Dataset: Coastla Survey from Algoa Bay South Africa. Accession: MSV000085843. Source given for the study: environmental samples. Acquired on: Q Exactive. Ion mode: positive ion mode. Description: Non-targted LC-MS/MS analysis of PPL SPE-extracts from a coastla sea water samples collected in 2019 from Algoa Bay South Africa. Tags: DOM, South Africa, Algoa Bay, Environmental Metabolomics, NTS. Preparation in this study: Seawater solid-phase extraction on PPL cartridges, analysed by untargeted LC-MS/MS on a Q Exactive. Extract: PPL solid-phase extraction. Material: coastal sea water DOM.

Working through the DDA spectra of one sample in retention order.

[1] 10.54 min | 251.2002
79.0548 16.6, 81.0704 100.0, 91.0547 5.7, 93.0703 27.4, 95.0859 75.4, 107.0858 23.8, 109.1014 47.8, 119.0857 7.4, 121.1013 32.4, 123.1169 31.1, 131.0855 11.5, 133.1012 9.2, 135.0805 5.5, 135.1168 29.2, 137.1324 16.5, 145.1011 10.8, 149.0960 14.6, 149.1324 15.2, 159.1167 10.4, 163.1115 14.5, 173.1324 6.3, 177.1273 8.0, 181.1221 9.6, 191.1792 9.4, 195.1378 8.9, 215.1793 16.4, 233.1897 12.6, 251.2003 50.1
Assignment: The ion is C16H27O2+. Estimated probability 1.00.
Fragment ions: 251.2003 C16H27O2+ (precursor); 233.1897 C16H25O+ loss of H2O; 215.1793 C16H23+ loss of 2 H2O; 195.1378 C12H19O2+ loss of C4H8; 191.1792 C14H23+ loss of C2H4O2; 181.1221 C11H17O2+ loss of C5H10; 177.1273 C12H17O+ loss of C4H10O; 173.1324 C13H17+ loss of C3H10O2; 163.1115 C11H15O+ loss of C5H12O; 149.1324 C11H17+; 149.0960 C10H13O+; 137.1324 C10H17+; 135.1168 C10H15+; 135.0805 C9H11O+; 133.1012 C10H13+; 131.0855 C10H11+; 123.1169 C9H15+; 121.1013 C9H13+; 119.0857 C9H11+; 109.1014 C8H13+; 107.0858 C8H11+; 95.0859 C7H11+; 93.0703 C7H9+; 91.0547 C7H7+; 81.0704 C6H9+; 79.0548 C6H7+

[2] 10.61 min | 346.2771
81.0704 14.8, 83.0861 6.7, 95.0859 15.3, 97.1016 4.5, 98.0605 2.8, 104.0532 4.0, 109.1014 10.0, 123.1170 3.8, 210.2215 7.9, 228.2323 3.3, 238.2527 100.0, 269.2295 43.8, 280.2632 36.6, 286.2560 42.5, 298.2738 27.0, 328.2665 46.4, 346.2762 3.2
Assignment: Likely formula C19H39NO2S ([M+H]+, ion C19H40NO2S+). Estimated probability 0.99.
Fragment ions: 346.2762 C19H40NO2S+ (precursor); 328.2665 C19H38NOS+ loss of H2O; 298.2738 C18H36NO2+ loss of CH4S; 286.2560 C17H36NS+ loss of C2H4O2; 280.2632 C18H34NO+ loss of CH6OS; 269.2295 C17H33S+ loss of C2H7NO2; 238.2527 C16H32N+; 210.2215 C14H28N+; 109.1014 C8H13+; 104.0532 C4H10NS+; 97.1016 C7H13+; 95.0859 C7H11+; 83.0861 C6H11+; 81.0704 C6H9+

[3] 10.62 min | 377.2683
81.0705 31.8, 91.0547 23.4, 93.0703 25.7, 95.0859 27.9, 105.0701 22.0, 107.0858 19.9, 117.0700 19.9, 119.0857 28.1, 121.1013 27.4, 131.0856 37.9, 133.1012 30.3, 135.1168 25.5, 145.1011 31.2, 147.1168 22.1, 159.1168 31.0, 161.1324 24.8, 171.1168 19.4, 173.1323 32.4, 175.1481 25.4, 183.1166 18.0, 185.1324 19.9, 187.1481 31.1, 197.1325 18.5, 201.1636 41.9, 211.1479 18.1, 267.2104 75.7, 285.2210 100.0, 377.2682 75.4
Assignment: The ion is C23H37O4+. Estimated probability 1.00.
Fragment ions: 377.2682 C23H37O4+ (precursor); 285.2210 C20H29O+ loss of C3H8O3; 267.2104 C20H27+; 201.1636 C15H21+; 197.1325 C15H17+; 187.1481 C14H19+; 185.1324 C14H17+; 183.1166 C14H15+; 175.1481 C13H19+; 173.1323 C13H17+; 171.1168 C13H15+; 161.1324 C12H17+; 159.1168 C12H15+; 147.1168 C11H15+; 145.1011 C11H13+; 135.1168 C10H15+; 133.1012 C10H13+; 131.0856 C10H11+; 121.1013 C9H13+; 119.0857 C9H11+; 117.0700 C9H9+; 107.0858 C8H11+; 105.0701 C8H9+; 95.0859 C7H11+; 93.0703 C7H9+; 91.0547 C7H7+; 81.0705 C6H9+

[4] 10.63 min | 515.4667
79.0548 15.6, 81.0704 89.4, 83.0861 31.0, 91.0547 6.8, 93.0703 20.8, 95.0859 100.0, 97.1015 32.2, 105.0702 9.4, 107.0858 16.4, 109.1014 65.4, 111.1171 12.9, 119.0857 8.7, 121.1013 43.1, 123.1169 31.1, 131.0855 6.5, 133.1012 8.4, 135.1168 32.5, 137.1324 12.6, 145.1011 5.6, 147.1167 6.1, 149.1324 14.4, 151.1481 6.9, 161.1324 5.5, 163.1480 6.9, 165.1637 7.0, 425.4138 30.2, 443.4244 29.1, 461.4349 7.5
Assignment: Likely formula C31H62O5 ([M+H]+, ion C31H63O5+). Estimated probability 0.98.
Possible structures for C31H62O5 [M+H]+ (probability): 2-[2,2,3,3-tetrakis(2-hydroxyethyl)cyclohenicosyl]ethanol, OCCC1CCCCCCCCCCCCCCCCCCC(CCO)(CCO)C1(CCO)CCO (15%); [2,2,3,3-tetrakis(hydroxymethyl)cyclohexacosyl]methanol, OCC1CCCCCCCCCCCCCCCCCCCCCCCC(CO)(CO)C1(CO)CO (6%); none of these (79%)
Fragment ions: 461.4349 C31H57O2+ loss of 3 H2O; 443.4244 C31H55O+ loss of H8O4; 425.4138 C31H53+ loss of H10O5; 165.1637 C12H21+; 163.1480 C12H19+; 161.1324 C12H17+; 151.1481 C11H19+; 149.1324 C11H17+; 147.1167 C11H15+; 145.1011 C11H13+; 137.1324 C10H17+; 135.1168 C10H15+; 133.1012 C10H13+; 131.0855 C10H11+; 123.1169 C9H15+; 121.1013 C9H13+; 119.0857 C9H11+; 111.1171 C8H15+; 109.1014 C8H13+; 107.0858 C8H11+; 105.0702 C8H9+; 97.1015 C7H13+; 95.0859 C7H11+; 93.0703 C7H9+; 91.0547 C7H7+; 83.0861 C6H11+; 81.0704 C6H9+; 79.0548 C6H7+

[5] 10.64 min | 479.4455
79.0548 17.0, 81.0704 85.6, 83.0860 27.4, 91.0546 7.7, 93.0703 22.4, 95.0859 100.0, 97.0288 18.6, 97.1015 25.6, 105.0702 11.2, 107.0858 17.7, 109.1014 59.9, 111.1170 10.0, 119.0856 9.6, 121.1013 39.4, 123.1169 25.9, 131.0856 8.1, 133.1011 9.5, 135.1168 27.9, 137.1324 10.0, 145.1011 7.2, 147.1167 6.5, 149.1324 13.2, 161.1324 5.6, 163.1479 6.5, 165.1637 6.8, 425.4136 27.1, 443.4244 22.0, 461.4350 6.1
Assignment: The ion is C31H59O3+. Estimated probability 0.99.
Fragment ions: 461.4350 C31H57O2+ loss of H2O; 443.4244 C31H55O+ loss of 2 H2O; 425.4136 C31H53+ loss of 3 H2O; 165.1637 C12H21+; 163.1479 C12H19+; 161.1324 C12H17+; 149.1324 C11H17+; 147.1167 C11H15+; 145.1011 C11H13+; 137.1324 C10H17+; 135.1168 C10H15+; 133.1011 C10H13+; 131.0856 C10H11+; 123.1169 C9H15+; 121.1013 C9H13+; 119.0856 C9H11+; 111.1170 C8H15+; 109.1014 C8H13+; 107.0858 C8H11+; 105.0702 C8H9+; 97.1015 C7H13+; 97.0288 C5H5O2+; 95.0859 C7H11+; 93.0703 C7H9+; 91.0546 C7H7+; 83.0860 C6H11+; 81.0704 C6H9+; 79.0548 C6H7+

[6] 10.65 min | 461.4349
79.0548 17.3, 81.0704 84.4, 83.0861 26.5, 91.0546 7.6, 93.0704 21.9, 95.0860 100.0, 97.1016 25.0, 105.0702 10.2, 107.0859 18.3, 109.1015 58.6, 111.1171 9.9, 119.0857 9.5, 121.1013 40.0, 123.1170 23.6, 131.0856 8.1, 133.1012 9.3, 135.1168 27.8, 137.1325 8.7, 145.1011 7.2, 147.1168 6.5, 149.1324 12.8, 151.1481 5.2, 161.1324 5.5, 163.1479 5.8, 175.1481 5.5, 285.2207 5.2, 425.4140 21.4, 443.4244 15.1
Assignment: The ion is C31H57O2+. Estimated probability 0.99.
Fragment ions: 443.4244 C31H55O+ loss of H2O; 425.4140 C31H53+ loss of 2 H2O; 175.1481 C13H19+; 163.1479 C12H19+; 161.1324 C12H17+; 151.1481 C11H19+; 149.1324 C11H17+; 147.1168 C11H15+; 145.1011 C11H13+; 137.1325 C10H17+; 135.1168 C10H15+; 133.1012 C10H13+; 131.0856 C10H11+; 123.1170 C9H15+; 121.1013 C9H13+; 119.0857 C9H11+; 111.1171 C8H15+; 109.1015 C8H13+; 107.0859 C8H11+; 105.0702 C8H9+; 97.1016 C7H13+; 95.0860 C7H11+; 93.0704 C7H9+; 91.0546 C7H7+; 83.0861 C6H11+; 81.0704 C6H9+; 79.0548 C6H7+

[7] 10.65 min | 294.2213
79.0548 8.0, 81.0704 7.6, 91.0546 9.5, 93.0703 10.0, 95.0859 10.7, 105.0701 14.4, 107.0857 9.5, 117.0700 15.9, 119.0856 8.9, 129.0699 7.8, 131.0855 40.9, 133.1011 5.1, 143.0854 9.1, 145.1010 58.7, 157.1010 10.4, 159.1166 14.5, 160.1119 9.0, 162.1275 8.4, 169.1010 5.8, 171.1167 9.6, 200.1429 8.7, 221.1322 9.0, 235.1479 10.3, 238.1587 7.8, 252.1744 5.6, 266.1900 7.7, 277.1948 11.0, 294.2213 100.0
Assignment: The ion is C21H28N+. Estimated probability 1.00.
Fragment ions: 294.2213 C21H28N+ (precursor); 277.1948 C21H25+ loss of NH3; 266.1900 C19H24N+ loss of C2H4; 252.1744 C18H22N+ loss of C3H6; 238.1587 C17H20N+ loss of C4H8; 235.1479 C18H19+ loss of C3H9N; 221.1322 C17H17+ loss of C4H11N; 200.1429 C14H18N+ loss of C7H10; 171.1167 C13H15+; 169.1010 C13H13+; 162.1275 C11H16N+; 160.1119 C11H14N+; 159.1166 C12H15+; 157.1010 C12H13+; 145.1010 C11H13+; 143.0854 C11H11+; 133.1011 C10H13+; 131.0855 C10H11+; 129.0699 C10H9+; 119.0856 C9H11+; 117.0700 C9H9+; 107.0857 C8H11+; 105.0701 C8H9+; 95.0859 C7H11+; 93.0703 C7H9+; 91.0546 C7H7+; 81.0704 C6H9+; 79.0548 C6H7+

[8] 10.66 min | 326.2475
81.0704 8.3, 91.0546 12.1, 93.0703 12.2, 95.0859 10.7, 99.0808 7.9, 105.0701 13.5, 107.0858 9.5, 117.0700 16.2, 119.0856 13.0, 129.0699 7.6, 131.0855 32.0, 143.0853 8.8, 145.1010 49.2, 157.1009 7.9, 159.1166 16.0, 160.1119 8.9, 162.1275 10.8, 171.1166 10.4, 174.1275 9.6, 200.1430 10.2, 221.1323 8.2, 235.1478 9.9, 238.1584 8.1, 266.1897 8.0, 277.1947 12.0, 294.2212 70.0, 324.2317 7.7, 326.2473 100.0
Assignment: The ion is C22H32NO+. Estimated probability 0.91.
Fragment ions: 326.2473 C22H32NO+ (precursor); 294.2212 C21H28N+ loss of CH4O; 277.1947 C21H25+ loss of CH7NO; 266.1897 C19H24N+ loss of C3H8O; 238.1584 C17H20N+ loss of C5H12O; 200.1430 C14H18N+; 174.1275 C12H16N+; 171.1166 C13H15+; 162.1275 C11H16N+; 160.1119 C11H14N+; 159.1166 C12H15+; 157.1009 C12H13+; 145.1010 C11H13+; 143.0853 C11H11+; 131.0855 C10H11+; 129.0699 C10H9+; 119.0856 C9H11+; 117.0700 C9H9+; 107.0858 C8H11+; 105.0701 C8H9+; 99.0808 C6H11O+; 95.0859 C7H11+; 93.0703 C7H9+; 91.0546 C7H7+; 81.0704 C6H9+

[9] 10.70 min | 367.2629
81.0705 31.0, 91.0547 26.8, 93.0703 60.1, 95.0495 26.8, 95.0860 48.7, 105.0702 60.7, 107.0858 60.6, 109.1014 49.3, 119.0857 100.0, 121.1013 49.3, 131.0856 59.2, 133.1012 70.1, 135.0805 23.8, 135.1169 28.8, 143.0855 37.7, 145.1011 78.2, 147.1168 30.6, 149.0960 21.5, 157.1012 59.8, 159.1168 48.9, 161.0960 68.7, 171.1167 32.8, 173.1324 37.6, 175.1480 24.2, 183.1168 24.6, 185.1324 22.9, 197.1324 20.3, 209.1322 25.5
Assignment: The ion is C25H35O2+. Class: Prenol lipids. Estimated probability 0.99.
Fragment ions: 209.1322 C16H17+; 197.1324 C15H17+; 185.1324 C14H17+; 183.1168 C14H15+; 175.1480 C13H19+; 173.1324 C13H17+; 171.1167 C13H15+; 161.0960 C11H13O+; 159.1168 C12H15+; 157.1012 C12H13+; 149.0960 C10H13O+; 147.1168 C11H15+; 145.1011 C11H13+; 143.0855 C11H11+; 135.1169 C10H15+; 135.0805 C9H11O+; 133.1012 C10H13+; 131.0856 C10H11+; 121.1013 C9H13+; 119.0857 C9H11+; 109.1014 C8H13+; 107.0858 C8H11+; 105.0702 C8H9+; 95.0860 C7H11+; 95.0495 C6H7O+; 93.0703 C7H9+; 91.0547 C7H7+; 81.0705 C6H9+

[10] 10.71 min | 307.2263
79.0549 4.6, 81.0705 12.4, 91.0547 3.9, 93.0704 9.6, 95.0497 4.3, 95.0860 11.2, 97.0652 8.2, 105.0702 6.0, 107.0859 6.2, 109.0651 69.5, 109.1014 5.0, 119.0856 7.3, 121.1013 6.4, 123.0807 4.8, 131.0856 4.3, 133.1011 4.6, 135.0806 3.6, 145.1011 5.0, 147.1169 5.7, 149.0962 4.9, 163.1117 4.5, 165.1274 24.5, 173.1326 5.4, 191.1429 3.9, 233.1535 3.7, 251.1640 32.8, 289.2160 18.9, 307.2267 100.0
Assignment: Level 3: related to FA 18:3, with +CO (+27.9949 Da). So [M+H]+ of C19H30O3. The scaffold is a hypothesis.
Fragment ions: 307.2267 C19H31O3+ (precursor); 289.2160 C19H29O2+ loss of H2O; 251.1640 C15H23O3+ loss of C4H8; 191.1429 C13H19O+; 173.1326 C13H17+; 165.1274 C11H17O+; 163.1117 C11H15O+; 149.0962 C10H13O+; 147.1169 C11H15+; 145.1011 C11H13+; 135.0806 C9H11O+; 133.1011 C10H13+; 131.0856 C10H11+; 123.0807 C8H11O+; 121.1013 C9H13+; 119.0856 C9H11+; 109.1014 C8H13+; 109.0651 C7H9O+; 107.0859 C8H11+; 105.0702 C8H9+; 97.0652 C6H9O+; 95.0860 C7H11+; 95.0497 C6H7O+; 93.0704 C7H9+; 91.0547 C7H7+; 81.0705 C6H9+; 79.0549 C6H7+

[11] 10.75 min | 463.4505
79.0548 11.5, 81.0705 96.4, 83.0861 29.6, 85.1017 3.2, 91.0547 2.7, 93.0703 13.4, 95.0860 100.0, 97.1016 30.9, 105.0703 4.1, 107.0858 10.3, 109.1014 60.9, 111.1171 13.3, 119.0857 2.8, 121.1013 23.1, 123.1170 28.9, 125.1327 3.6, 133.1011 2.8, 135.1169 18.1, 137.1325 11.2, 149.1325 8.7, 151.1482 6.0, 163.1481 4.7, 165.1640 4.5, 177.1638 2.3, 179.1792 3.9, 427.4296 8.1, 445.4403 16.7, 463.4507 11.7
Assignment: The ion is C31H59O2+. Estimated probability 0.95.
Fragment ions: 463.4507 C31H59O2+ (precursor); 445.4403 C31H57O+ loss of H2O; 427.4296 C31H55+ loss of 2 H2O; 165.1640 C12H21+; 163.1481 C12H19+; 151.1482 C11H19+; 149.1325 C11H17+; 137.1325 C10H17+; 135.1169 C10H15+; 123.1170 C9H15+; 121.1013 C9H13+; 111.1171 C8H15+; 109.1014 C8H13+; 107.0858 C8H11+; 105.0703 C8H9+; 97.1016 C7H13+; 95.0860 C7H11+; 93.0703 C7H9+; 83.0861 C6H11+; 81.0705 C6H9+; 79.0548 C6H7+

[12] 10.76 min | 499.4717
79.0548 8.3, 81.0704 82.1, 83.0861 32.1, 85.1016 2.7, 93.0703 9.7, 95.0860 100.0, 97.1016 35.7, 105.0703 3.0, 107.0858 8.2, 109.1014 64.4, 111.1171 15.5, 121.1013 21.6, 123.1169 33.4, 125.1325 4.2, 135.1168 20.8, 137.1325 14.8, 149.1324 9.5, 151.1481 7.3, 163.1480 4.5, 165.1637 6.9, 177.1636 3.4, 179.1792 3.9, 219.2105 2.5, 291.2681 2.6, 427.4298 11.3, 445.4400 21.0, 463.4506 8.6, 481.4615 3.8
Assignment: The ion is C31H63O4+. Estimated probability 1.00.
Fragment ions: 463.4506 C31H59O2+ loss of 2 H2O; 445.4400 C31H57O+ loss of 3 H2O; 427.4298 C31H55+ loss of H8O4; 165.1637 C12H21+; 163.1480 C12H19+; 151.1481 C11H19+; 149.1324 C11H17+; 137.1325 C10H17+; 135.1168 C10H15+; 125.1325 C9H17+; 123.1169 C9H15+; 121.1013 C9H13+; 111.1171 C8H15+; 109.1014 C8H13+; 107.0858 C8H11+; 97.1016 C7H13+; 95.0860 C7H11+; 93.0703 C7H9+; 83.0861 C6H11+; 81.0704 C6H9+; 79.0548 C6H7+

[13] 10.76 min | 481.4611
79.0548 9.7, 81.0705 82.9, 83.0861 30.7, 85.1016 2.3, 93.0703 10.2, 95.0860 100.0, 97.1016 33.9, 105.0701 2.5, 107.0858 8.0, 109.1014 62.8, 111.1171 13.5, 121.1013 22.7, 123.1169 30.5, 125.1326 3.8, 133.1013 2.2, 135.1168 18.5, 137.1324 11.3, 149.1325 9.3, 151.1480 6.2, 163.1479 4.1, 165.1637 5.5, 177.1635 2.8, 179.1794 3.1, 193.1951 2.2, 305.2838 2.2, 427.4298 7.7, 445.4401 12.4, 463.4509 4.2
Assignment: The ion is C31H61O3+. Estimated probability 0.99.
Possible structures (probability): 19,27-dimethyl-28-oxononacosanoic acid, CC(=O)C(C)CCCCCCCC(C)CCCCCCCCCCCCCCCCCC(=O)O as [M+H]+ (6%); cyclohentriacontane-1,1,2,2-tetrol, OC1(O)CCCCCCCCCCCCCCCCCCCCCCCCCCCCCC1(O)O as [M+H-H2O]+ (4%); none of these (90%)
Fragment ions: 463.4509 C31H59O2+ loss of H2O; 445.4401 C31H57O+ loss of 2 H2O; 427.4298 C31H55+ loss of 3 H2O; 165.1637 C12H21+; 163.1479 C12H19+; 151.1480 C11H19+; 149.1325 C11H17+; 137.1324 C10H17+; 135.1168 C10H15+; 123.1169 C9H15+; 121.1013 C9H13+; 111.1171 C8H15+; 109.1014 C8H13+; 107.0858 C8H11+; 97.1016 C7H13+; 95.0860 C7H11+; 93.0703 C7H9+; 83.0861 C6H11+; 81.0705 C6H9+; 79.0548 C6H7+

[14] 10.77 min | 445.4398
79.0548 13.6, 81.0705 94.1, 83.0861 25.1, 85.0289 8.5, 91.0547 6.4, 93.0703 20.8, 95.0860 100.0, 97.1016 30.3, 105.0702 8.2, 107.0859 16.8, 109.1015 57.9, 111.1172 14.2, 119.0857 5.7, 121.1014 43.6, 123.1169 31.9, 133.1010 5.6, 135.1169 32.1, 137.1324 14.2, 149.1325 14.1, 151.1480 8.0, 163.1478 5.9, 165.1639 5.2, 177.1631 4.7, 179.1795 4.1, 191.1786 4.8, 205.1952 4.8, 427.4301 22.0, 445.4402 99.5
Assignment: Ion formula probably C31H57O+. Estimated probability 0.83. Possibly an in-source product of 11.
Fragment ions: 445.4402 C31H57O+ (precursor); 427.4301 C31H55+ loss of H2O; 205.1952 C15H25+; 179.1795 C13H23+; 177.1631 C13H21+; 165.1639 C12H21+; 163.1478 C12H19+; 151.1480 C11H19+; 149.1325 C11H17+; 137.1324 C10H17+; 135.1169 C10H15+; 133.1010 C10H13+; 123.1169 C9H15+; 121.1014 C9H13+; 119.0857 C9H11+; 111.1172 C8H15+; 109.1015 C8H13+; 107.0859 C8H11+; 105.0702 C8H9+; 97.1016 C7H13+; 95.0860 C7H11+; 93.0703 C7H9+; 91.0547 C7H7+; 83.0861 C6H11+; 81.0705 C6H9+; 79.0548 C6H7+

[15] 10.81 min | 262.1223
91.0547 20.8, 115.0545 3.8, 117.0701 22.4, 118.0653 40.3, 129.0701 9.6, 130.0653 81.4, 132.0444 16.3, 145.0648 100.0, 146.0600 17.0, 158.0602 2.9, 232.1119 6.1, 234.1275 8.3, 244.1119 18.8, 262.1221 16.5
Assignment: The ion is C18H16NO+. Estimated probability 1.00.
Fragment ions: 262.1221 C18H16NO+ (precursor); 244.1119 C18H14N+ loss of H2O; 234.1275 C17H16N+ loss of CO; 232.1119 C17H14N+ loss of CH2O; 146.0600 C9H8NO+; 145.0648 C10H9O+; 132.0444 C8H6NO+; 130.0653 C9H8N+; 129.0701 C10H9+; 118.0653 C8H8N+; 117.0701 C9H9+; 91.0547 C7H7+

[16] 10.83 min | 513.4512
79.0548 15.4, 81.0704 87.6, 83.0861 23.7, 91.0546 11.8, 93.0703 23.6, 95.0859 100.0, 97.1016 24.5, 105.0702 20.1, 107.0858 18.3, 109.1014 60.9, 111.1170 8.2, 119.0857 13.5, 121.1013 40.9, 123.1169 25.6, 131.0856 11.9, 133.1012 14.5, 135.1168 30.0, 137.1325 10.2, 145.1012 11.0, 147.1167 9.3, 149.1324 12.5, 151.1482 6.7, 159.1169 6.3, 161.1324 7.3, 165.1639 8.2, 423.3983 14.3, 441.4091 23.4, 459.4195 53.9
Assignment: Likely formula C31H60O5 ([M+H]+, ion C31H61O5+). Estimated probability 0.84.
Fragment ions: 459.4195 C31H55O2+ loss of 3 H2O; 441.4091 C31H53O+ loss of H8O4; 423.3983 C31H51+ loss of H10O5; 165.1639 C12H21+; 161.1324 C12H17+; 159.1169 C12H15+; 151.1482 C11H19+; 149.1324 C11H17+; 147.1167 C11H15+; 145.1012 C11H13+; 137.1325 C10H17+; 135.1168 C10H15+; 133.1012 C10H13+; 131.0856 C10H11+; 123.1169 C9H15+; 121.1013 C9H13+; 119.0857 C9H11+; 111.1170 C8H15+; 109.1014 C8H13+; 107.0858 C8H11+; 105.0702 C8H9+; 97.1016 C7H13+; 95.0859 C7H11+; 93.0703 C7H9+; 91.0546 C7H7+; 83.0861 C6H11+; 81.0704 C6H9+; 79.0548 C6H7+

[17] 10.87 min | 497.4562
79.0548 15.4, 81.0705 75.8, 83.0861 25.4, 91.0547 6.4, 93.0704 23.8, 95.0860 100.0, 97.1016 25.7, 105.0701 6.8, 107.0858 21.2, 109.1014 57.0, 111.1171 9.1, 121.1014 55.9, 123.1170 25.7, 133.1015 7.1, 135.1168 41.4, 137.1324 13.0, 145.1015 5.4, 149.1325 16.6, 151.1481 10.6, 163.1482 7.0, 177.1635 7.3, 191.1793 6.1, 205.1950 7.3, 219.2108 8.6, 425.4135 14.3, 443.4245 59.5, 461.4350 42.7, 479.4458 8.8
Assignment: The ion is C31H61O4+. Estimated probability 0.99.
Fragment ions: 479.4458 C31H59O3+ loss of H2O; 461.4350 C31H57O2+ loss of 2 H2O; 443.4245 C31H55O+ loss of 3 H2O; 425.4135 C31H53+ loss of H8O4; 219.2108 C16H27+; 205.1950 C15H25+; 191.1793 C14H23+; 177.1635 C13H21+; 163.1482 C12H19+; 151.1481 C11H19+; 149.1325 C11H17+; 145.1015 C11H13+; 137.1324 C10H17+; 135.1168 C10H15+; 133.1015 C10H13+; 123.1170 C9H15+; 121.1014 C9H13+; 111.1171 C8H15+; 109.1014 C8H13+; 107.0858 C8H11+; 105.0701 C8H9+; 97.1016 C7H13+; 95.0860 C7H11+; 93.0704 C7H9+; 91.0547 C7H7+; 83.0861 C6H11+; 81.0705 C6H9+; 79.0548 C6H7+

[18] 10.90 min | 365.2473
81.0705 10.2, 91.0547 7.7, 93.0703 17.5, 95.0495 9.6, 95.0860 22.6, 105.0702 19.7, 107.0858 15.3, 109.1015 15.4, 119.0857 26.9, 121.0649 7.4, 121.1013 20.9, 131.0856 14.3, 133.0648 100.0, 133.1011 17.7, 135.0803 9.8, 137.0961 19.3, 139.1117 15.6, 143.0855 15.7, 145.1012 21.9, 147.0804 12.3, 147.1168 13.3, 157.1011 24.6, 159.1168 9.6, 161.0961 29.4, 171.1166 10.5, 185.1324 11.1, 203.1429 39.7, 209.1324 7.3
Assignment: Likely formula C25H32O2 ([M+H]+, ion C25H33O2+). Estimated probability 0.99.
Possible structures for C25H32O2 [M+H]+ (probability): CC(C=O)=CC=CC=C(C)C=CC=C(C)C=CC1=C(C)C(=O)CCC1(C)C (in silico) (9%); CC(C=CC1=C(O)CCCC1(C)C)=CC=CC(C)=Cc1ccc(O)c(C)c1 (4%); none of these (87%)
Fragment ions: 209.1324 C16H17+; 203.1429 C14H19O+; 185.1324 C14H17+; 171.1166 C13H15+; 161.0961 C11H13O+; 159.1168 C12H15+; 157.1011 C12H13+; 147.1168 C11H15+; 147.0804 C10H11O+; 145.1012 C11H13+; 143.0855 C11H11+; 139.1117 C9H15O+; 137.0961 C9H13O+; 135.0803 C9H11O+; 133.1011 C10H13+; 133.0648 C9H9O+; 131.0856 C10H11+; 121.1013 C9H13+; 121.0649 C8H9O+; 119.0857 C9H11+; 109.1015 C8H13+; 107.0858 C8H11+; 105.0702 C8H9+; 95.0860 C7H11+; 95.0495 C6H7O+; 93.0703 C7H9+; 91.0547 C7H7+; 81.0705 C6H9+

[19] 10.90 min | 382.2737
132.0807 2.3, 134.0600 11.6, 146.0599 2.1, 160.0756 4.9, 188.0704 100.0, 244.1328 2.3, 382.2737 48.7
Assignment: The ion is C25H36NO2+. Estimated probability 0.98.
Fragment ions: 382.2737 C25H36NO2+ (precursor); 188.0704 C11H10NO2+; 160.0756 C10H10NO+; 134.0600 C8H8NO+

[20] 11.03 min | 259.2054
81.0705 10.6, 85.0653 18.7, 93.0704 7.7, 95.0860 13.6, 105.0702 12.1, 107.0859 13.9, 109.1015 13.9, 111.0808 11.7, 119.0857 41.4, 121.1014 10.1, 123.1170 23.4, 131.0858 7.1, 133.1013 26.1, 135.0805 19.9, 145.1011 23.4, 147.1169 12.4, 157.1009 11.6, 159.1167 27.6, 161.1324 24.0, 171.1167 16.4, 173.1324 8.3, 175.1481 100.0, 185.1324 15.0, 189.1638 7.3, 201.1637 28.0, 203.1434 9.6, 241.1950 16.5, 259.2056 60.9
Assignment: The ion is C18H27O+. Estimated probability 1.00.
Fragment ions: 259.2056 C18H27O+ (precursor); 241.1950 C18H25+ loss of H2O; 203.1434 C14H19O+ loss of C4H8; 201.1637 C15H21+ loss of C3H6O; 189.1638 C14H21+ loss of C4H6O; 185.1324 C14H17+ loss of C4H10O; 175.1481 C13H19+ loss of C5H8O; 173.1324 C13H17+ loss of C5H10O; 171.1167 C13H15+ loss of C5H12O; 161.1324 C12H17+ loss of C6H10O; 159.1167 C12H15+; 157.1009 C12H13+; 147.1169 C11H15+; 145.1011 C11H13+; 135.0805 C9H11O+; 133.1013 C10H13+; 131.0858 C10H11+; 123.1170 C9H15+; 121.1014 C9H13+; 119.0857 C9H11+; 111.0808 C7H11O+; 109.1015 C8H13+; 107.0859 C8H11+; 105.0702 C8H9+; 95.0860 C7H11+; 93.0704 C7H9+; 85.0653 C5H9O+; 81.0705 C6H9+
